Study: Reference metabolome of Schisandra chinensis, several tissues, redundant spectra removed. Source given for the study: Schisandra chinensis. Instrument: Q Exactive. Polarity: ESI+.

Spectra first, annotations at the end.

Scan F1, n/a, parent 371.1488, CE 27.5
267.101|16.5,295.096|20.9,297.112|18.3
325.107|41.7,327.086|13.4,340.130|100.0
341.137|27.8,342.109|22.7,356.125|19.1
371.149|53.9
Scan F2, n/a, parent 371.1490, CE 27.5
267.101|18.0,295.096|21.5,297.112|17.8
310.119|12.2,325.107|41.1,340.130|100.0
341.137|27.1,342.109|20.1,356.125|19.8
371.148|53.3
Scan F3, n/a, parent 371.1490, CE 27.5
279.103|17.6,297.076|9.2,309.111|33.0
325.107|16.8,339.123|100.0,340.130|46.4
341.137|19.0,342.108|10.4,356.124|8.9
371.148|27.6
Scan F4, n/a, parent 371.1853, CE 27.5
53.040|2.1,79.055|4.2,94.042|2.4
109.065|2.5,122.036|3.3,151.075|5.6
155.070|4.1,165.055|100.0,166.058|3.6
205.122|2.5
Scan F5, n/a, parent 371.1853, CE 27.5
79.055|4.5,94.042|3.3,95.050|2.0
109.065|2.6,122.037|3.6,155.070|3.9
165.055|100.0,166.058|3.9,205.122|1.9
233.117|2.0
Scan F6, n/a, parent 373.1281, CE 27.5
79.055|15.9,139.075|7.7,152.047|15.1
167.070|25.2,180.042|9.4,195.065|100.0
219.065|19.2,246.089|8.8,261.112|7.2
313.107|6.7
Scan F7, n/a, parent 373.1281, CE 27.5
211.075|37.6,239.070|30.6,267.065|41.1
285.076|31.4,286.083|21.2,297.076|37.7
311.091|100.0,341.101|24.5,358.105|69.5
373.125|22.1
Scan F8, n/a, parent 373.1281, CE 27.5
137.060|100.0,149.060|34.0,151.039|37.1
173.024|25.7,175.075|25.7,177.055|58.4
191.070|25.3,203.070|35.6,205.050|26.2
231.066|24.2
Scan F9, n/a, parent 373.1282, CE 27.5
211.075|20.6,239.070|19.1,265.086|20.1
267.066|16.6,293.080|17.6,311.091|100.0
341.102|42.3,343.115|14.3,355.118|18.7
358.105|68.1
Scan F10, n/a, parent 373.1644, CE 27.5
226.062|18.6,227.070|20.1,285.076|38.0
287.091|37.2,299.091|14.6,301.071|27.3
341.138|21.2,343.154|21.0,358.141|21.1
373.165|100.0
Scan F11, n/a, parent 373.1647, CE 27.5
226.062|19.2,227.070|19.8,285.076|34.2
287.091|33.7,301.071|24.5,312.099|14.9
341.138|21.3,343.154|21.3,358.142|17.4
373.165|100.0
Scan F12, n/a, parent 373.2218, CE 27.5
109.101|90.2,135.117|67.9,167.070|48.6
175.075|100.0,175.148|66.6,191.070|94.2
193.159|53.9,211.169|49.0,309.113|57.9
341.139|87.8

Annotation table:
F1 (371.1488): Ion formula C21H23O6+; adduct and structure open.
Assigned peaks: 325.107 = C19H17O5+ (loss of C2H6O); 327.086 = C18H15O6+ (loss of C3H8); 340.130 = C20H20O5+•; 356.125 = C20H20O6+•; 371.149 = C21H23O6+ precursor
F2 (371.1490): Ion formula C21H23O6+; adduct and structure open.
Assigned peaks: 267.101 = C17H15O3+ (loss of C4H8O3); 297.112 = C18H17O4+ (loss of C3H6O2); 325.107 = C19H17O5+ (loss of C2H6O); 340.130 = C20H20O5+•; 356.125 = C20H20O6+•; 371.148 = C21H23O6+ precursor
F3 (371.1490): Ion formula C21H23O6+; adduct and structure open.
Assigned peaks: 279.103 = C18H15O3+ (loss of C3H8O3); 297.076 = C17H13O5+ (loss of C4H10O); 325.107 = C19H17O5+ (loss of C2H6O); 339.123 = C20H19O5+ (loss of CH4O); 371.148 = C21H23O6+ precursor
F4 (371.1853): Ion formula C22H27O5+; adduct and structure open.
Assigned peaks: 79.055 = C6H7+; 151.075 = C9H11O2+; 155.070 = C8H11O3+; 165.055 = C9H9O3+
F5 (371.1853): Ion formula C22H27O5+; adduct and structure open.
Assigned peaks: 79.055 = C6H7+; 165.055 = C9H9O3+
F6 (373.1281): Ion C20H21O7+, likely [M+H]+ of C20H20O7; structure open.
Assigned peaks: 79.055 = C6H7+; 139.075 = C8H11O2+; 152.047 = C8H8O3+•; 167.070 = C9H11O3+; 195.065 = C10H11O4+ (loss of C10H10O3); 219.065 = C12H11O4+ (loss of C8H10O3); 261.112 = C15H17O4+ (loss of C5H4O3); 313.107 = C18H17O5+ (loss of C2H4O2)
F7 (373.1281): Ion formula probably C20H21O7+.
Assigned peaks: 211.075 = C14H11O2+ (loss of C6H10O5); 239.070 = C15H11O3+ (loss of C5H10O4); 267.065 = C16H11O4+ (loss of C4H10O3); 285.076 = C16H13O5+ (loss of C4H8O2); 297.076 = C17H13O5+ (loss of C3H8O2); 311.091 = C18H15O5+ (loss of C2H6O2); 358.105 = C19H18O7+•; 373.125 = C20H21O7+ precursor
F8 (373.1281): Ion formula probably C20H21O7+.
Assigned peaks: 137.060 = C8H9O2+; 149.060 = C9H9O2+; 151.039 = C8H7O3+; 175.075 = C11H11O2+ (loss of C9H10O5); 177.055 = C10H9O3+ (loss of C10H12O4); 191.070 = C11H11O3+ (loss of C9H10O4); 203.070 = C12H11O3+ (loss of C8H10O4); 205.050 = C11H9O4+ (loss of C9H12O3); 231.066 = C13H11O4+ (loss of C7H10O3)
F9 (373.1282): Ion formula probably C20H21O7+.
Assigned peaks: 211.075 = C14H11O2+ (loss of C6H10O5); 239.070 = C15H11O3+ (loss of C5H10O4); 265.086 = C17H13O3+ (loss of C3H8O4); 267.066 = C16H11O4+ (loss of C4H10O3); 293.080 = C18H13O4+ (loss of C2H8O3); 311.091 = C18H15O5+ (loss of C2H6O2); 341.102 = C19H17O6+ (loss of CH4O); 355.118 = C20H19O6+ (loss of H2O); 358.105 = C19H18O7+•
F10 (373.1644): Ion formula C21H25O6+; adduct and structure open.
Assigned peaks: 226.062 = C14H10O3+•; 227.070 = C14H11O3+ (loss of C7H14O3); 285.076 = C16H13O5+ (loss of C5H12O); 287.091 = C16H15O5+ (loss of C5H10O); 299.091 = C17H15O5+ (loss of C4H10O); 301.071 = C16H13O6+ (loss of C5H12); 341.138 = C20H21O5+ (loss of CH4O); 343.154 = C20H23O5+ (loss of CH2O); 358.141 = C20H22O6+•; 373.165 = C21H25O6+ precursor
F11 (373.1647): Ion formula C21H25O6+; adduct and structure open. Class: Tannins.
Assigned peaks: 226.062 = C14H10O3+•; 227.070 = C14H11O3+ (loss of C7H14O3); 285.076 = C16H13O5+ (loss of C5H12O); 287.091 = C16H15O5+ (loss of C5H10O); 301.071 = C16H13O6+ (loss of C5H12); 312.099 = C18H16O5+•; 341.138 = C20H21O5+ (loss of CH4O); 343.154 = C20H23O5+ (loss of CH2O); 358.142 = C20H22O6+•; 373.165 = C21H25O6+ precursor
F12 (373.2218): Ion C19H33O7+, likely [M+H]+ of C19H32O7; structure open.
Assigned peaks: 109.101 = C8H13+; 135.117 = C10H15+; 167.070 = C9H11O3+; 175.075 = C11H11O2+ (loss of C8H22O5); 175.148 = C13H19+ (loss of C6H14O7); 191.070 = C11H11O3+ (loss of C8H22O4); 193.159 = C13H21O+ (loss of C6H12O6); 211.169 = C13H23O2+ (loss of C6H10O5)
